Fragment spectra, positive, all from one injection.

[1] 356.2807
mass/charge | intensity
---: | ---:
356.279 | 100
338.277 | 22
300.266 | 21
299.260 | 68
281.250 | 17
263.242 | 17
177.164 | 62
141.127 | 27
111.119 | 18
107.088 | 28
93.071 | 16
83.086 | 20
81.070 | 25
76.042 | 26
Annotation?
Ion formula C20H38NO4+; adduct and structure open. Class: Carboxylic acids and derivatives. Retention 356 s.
Peak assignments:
m/z 81.070 C6H9+
m/z 83.086 C6H11+
m/z 93.071 C7H9+
m/z 107.088 C8H11+
m/z 141.127 C9H17O+
m/z 177.164 C13H21+ (loss of C7H17NO4)
m/z 281.250 C18H33O2+ (loss of C2H5NO2)
m/z 299.260 C18H35O3+ (loss of C2H3NO)
m/z 356.279 C20H38NO4+ precursor

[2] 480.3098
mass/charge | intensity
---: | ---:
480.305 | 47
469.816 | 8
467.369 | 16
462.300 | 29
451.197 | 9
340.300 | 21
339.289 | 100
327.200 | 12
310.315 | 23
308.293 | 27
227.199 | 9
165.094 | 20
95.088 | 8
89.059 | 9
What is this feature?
Ion formula C23H47NO7P+; adduct and structure open. Retention 357 s.
Peak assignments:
m/z 89.059 C4H9O2+
m/z 165.094 C10H13O2+
m/z 310.315 C20H40NO+ (loss of C3H7O6P)
m/z 339.289 C21H39O3+ (loss of C2H8NO4P)
m/z 462.300 C23H45NO6P+ (loss of H2O)

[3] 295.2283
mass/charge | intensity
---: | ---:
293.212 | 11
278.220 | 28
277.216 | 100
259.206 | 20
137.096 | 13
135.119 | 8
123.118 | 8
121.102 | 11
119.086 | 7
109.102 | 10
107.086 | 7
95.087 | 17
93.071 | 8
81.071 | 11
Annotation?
Ion C18H31O3+, likely [M+H]+ of C18H30O3; structure open. Retention 358 s.
Peak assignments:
m/z 81.071 C6H9+
m/z 93.071 C7H9+
m/z 95.087 C7H11+
m/z 107.086 C8H11+ (loss of C10H20O3)
m/z 109.102 C8H13+ (loss of C10H18O3)
m/z 119.086 C9H11+ (loss of C9H20O3)
m/z 121.102 C9H13+ (loss of C9H18O3)
m/z 123.118 C9H15+ (loss of C9H16O3)
m/z 135.119 C10H15+ (loss of C8H16O3)
m/z 137.096 C9H13O+ (loss of C9H18O2)
m/z 259.206 C18H27O+ (loss of 2 H2O)
m/z 277.216 C18H29O2+ (loss of H2O)

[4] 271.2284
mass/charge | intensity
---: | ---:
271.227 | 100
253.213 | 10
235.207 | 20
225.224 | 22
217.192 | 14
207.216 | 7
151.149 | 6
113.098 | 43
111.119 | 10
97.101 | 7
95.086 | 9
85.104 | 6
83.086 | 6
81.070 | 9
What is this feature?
Ion C16H31O3+, likely [M+H]+ of C16H30O3; structure open. Retention 358 s.
Possible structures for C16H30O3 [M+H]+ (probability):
10-keto palmitic acid, CCCCCCC(=O)CCCCCCCCC(=O)O, p=0.27
something else, p=0.73
Peak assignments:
m/z 81.070 C6H9+ (loss of C10H22O3)
m/z 83.086 C6H11+ (loss of C10H20O3)
m/z 95.086 C7H11+ (loss of C9H20O3)
m/z 97.101 C7H13+ (loss of C9H18O3)
m/z 111.119 C8H15+ (loss of C8H16O3)
m/z 113.098 C7H13O+ (loss of C9H18O2)
m/z 151.149 C11H19+ (loss of C5H12O3)
m/z 225.224 C15H29O+ (loss of CH2O2)
m/z 235.207 C16H27O+ (loss of 2 H2O)
m/z 271.227 C16H31O3+ precursor

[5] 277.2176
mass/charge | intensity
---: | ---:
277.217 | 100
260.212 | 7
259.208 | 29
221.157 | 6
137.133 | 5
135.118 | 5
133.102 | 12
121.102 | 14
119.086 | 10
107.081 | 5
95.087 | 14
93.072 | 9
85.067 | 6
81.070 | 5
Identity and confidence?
Ion formula C18H29O2+; adduct and structure open. Retention 358 s.
Peak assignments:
m/z 81.070 C6H9+ (loss of C12H20O2)
m/z 85.067 C5H9O+ (loss of C13H20O)
m/z 95.087 C7H11+ (loss of C11H18O2)
m/z 119.086 C9H11+ (loss of C9H18O2)
m/z 121.102 C9H13+ (loss of C9H16O2)
m/z 135.118 C10H15+ (loss of C8H14O2)
m/z 137.133 C10H17+ (loss of C8H12O2)
m/z 221.157 C14H21O2+ (loss of C4H8)
m/z 259.208 C18H27O+ (loss of H2O)
m/z 277.217 C18H29O2+ precursor

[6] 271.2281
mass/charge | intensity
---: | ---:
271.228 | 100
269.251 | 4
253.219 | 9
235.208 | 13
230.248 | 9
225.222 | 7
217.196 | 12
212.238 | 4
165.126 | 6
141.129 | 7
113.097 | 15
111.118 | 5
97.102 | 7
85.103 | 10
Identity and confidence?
Ion C16H31O3+, likely [M+H]+ of C16H30O3; structure open. Retention 359 s.
Possible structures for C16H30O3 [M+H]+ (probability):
10-keto palmitic acid, CCCCCCC(=O)CCCCCCCCC(=O)O, p=0.26
something else, p=0.74
Peak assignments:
m/z 85.103 C6H13+ (loss of C10H18O3)
m/z 97.102 C7H13+ (loss of C9H18O3)
m/z 111.118 C8H15+ (loss of C8H16O3)
m/z 113.097 C7H13O+ (loss of C9H18O2)
m/z 141.129 C9H17O+ (loss of C7H14O2)
m/z 217.196 C16H25+ (loss of 3 H2O)
m/z 225.222 C15H29O+ (loss of CH2O2)
m/z 235.208 C16H27O+ (loss of 2 H2O)
m/z 253.219 C16H29O2+ (loss of H2O)
m/z 271.228 C16H31O3+ precursor

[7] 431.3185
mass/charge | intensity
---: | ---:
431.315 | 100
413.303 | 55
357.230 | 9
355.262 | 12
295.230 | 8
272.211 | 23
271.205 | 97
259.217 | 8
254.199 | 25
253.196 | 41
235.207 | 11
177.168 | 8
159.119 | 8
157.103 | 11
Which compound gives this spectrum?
Ion C27H43O4+, likely [M+H]+ of C27H42O4; structure open. Class: Steroids and steroid derivatives. Retention 363 s.
Peak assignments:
m/z 157.103 C12H13+
m/z 159.119 C12H15+
m/z 235.207 C16H27O+ (loss of C11H16O3)
m/z 253.196 C19H25+ (loss of C8H18O4)
m/z 271.205 C19H27O+ (loss of C8H16O3)
m/z 295.230 C18H31O3+ (loss of C9H12O)
m/z 431.315 C27H43O4+ precursor

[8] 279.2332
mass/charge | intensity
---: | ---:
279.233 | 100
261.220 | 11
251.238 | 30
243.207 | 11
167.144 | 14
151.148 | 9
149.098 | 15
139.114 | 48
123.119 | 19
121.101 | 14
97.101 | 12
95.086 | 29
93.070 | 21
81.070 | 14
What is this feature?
Ion formula C18H31O2+; adduct and structure open. Retention 380 s.
Peak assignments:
m/z 81.070 C6H9+ (loss of C12H22O2)
m/z 93.070 C7H9+ (loss of C11H22O2)
m/z 95.086 C7H11+ (loss of C11H20O2)
m/z 97.101 C7H13+ (loss of C11H18O2)
m/z 121.101 C9H13+ (loss of C9H18O2)
m/z 139.114 C9H15O+ (loss of C9H16O)
m/z 149.098 C10H13O+ (loss of C8H18O)
m/z 151.148 C11H19+ (loss of C7H12O2)
m/z 167.144 C11H19O+ (loss of C7H12O)
m/z 251.238 C17H31O+ (loss of CO)
m/z 279.233 C18H31O2+ precursor

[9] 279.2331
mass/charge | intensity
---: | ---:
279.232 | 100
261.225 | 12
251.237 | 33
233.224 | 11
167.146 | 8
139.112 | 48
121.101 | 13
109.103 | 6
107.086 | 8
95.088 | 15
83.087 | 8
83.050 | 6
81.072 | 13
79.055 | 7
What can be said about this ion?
Ion formula C18H31O2+; adduct and structure open. Retention 380 s.
Peak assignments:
m/z 79.055 C6H7+
m/z 81.072 C6H9+ (loss of C12H22O2)
m/z 83.050 C5H7O+ (loss of C13H24O)
m/z 83.087 C6H11+ (loss of C12H20O2)
m/z 95.088 C7H11+ (loss of C11H20O2)
m/z 107.086 C8H11+ (loss of C10H20O2)
m/z 109.103 C8H13+ (loss of C10H18O2)
m/z 121.101 C9H13+ (loss of C9H18O2)
m/z 139.112 C9H15O+ (loss of C9H16O)
m/z 251.237 C17H31O+ (loss of CO)
m/z 261.225 C18H29O+ (loss of H2O)
m/z 279.232 C18H31O2+ precursor

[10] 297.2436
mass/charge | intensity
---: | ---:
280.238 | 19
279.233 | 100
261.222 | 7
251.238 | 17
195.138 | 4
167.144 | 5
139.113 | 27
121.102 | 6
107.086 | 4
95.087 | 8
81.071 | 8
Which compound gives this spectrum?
Ion C18H33O3+, likely [M+H]+ of C18H32O3; structure open. Retention 380 s.
Peak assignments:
m/z 81.071 C6H9+
m/z 95.087 C7H11+
m/z 107.086 C8H11+ (loss of C10H22O3)
m/z 121.102 C9H13+ (loss of C9H20O3)
m/z 139.113 C9H15O+ (loss of C9H18O2)
m/z 167.144 C11H19O+ (loss of C7H14O2)
m/z 195.138 C12H19O2+ (loss of C6H14O)
m/z 251.238 C17H31O+ (loss of CH2O2)
m/z 261.222 C18H29O+ (loss of 2 H2O)
m/z 279.233 C18H31O2+ (loss of H2O)

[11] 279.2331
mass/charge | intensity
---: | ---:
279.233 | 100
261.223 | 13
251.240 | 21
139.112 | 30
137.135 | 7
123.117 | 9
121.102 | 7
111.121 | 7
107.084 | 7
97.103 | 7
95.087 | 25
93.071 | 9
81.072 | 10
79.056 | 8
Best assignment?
Ion formula C18H31O2+; adduct and structure open. Retention 382 s.
Peak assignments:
m/z 81.072 C6H9+ (loss of C12H22O2)
m/z 93.071 C7H9+ (loss of C11H22O2)
m/z 95.087 C7H11+ (loss of C11H20O2)
m/z 97.103 C7H13+ (loss of C11H18O2)
m/z 121.102 C9H13+ (loss of C9H18O2)
m/z 123.117 C9H15+ (loss of C9H16O2)
m/z 137.135 C10H17+ (loss of C8H14O2)
m/z 139.112 C9H15O+ (loss of C9H16O)
m/z 251.240 C17H31O+ (loss of CO)
m/z 261.223 C18H29O+ (loss of H2O)
m/z 279.233 C18H31O2+ precursor

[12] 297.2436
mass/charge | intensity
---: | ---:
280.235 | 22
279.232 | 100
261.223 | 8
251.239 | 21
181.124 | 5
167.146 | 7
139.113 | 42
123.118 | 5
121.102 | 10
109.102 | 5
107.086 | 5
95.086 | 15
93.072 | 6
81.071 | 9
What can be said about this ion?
Ion C18H33O3+, likely [M+H]+ of C18H32O3; structure open. Retention 382 s.
Peak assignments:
m/z 81.071 C6H9+
m/z 93.072 C7H9+
m/z 95.086 C7H11+
m/z 107.086 C8H11+ (loss of C10H22O3)
m/z 109.102 C8H13+ (loss of C10H20O3)
m/z 121.102 C9H13+ (loss of C9H20O3)
m/z 123.118 C9H15+ (loss of C9H18O3)
m/z 139.113 C9H15O+ (loss of C9H18O2)
m/z 167.146 C11H19O+ (loss of C7H14O2)
m/z 181.124 C11H17O2+ (loss of C7H16O)
m/z 251.239 C17H31O+ (loss of CH2O2)
m/z 261.223 C18H29O+ (loss of 2 H2O)
m/z 279.232 C18H31O2+ (loss of H2O)

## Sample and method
Source: Homo sapiens
Instrument: maXis
Study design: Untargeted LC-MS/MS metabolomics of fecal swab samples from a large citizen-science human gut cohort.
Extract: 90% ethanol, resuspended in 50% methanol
Material: feces
Study: AmericanGut3K dataset
